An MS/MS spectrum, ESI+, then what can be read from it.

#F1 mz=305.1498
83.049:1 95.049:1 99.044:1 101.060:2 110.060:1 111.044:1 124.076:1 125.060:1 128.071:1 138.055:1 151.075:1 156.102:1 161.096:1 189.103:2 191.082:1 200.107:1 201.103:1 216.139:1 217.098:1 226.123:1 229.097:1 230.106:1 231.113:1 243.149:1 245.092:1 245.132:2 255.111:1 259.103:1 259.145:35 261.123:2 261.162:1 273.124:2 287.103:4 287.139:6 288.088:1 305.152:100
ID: The ion is C16H21N2O4+. It comes off at 2.6 min.

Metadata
Source given for the study: Ocean Environmental Samples
Mass spectrometer: Q Exactive
Method: Q Exactive
Project: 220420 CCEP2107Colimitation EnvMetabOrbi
Keywords: Ocean
Accession: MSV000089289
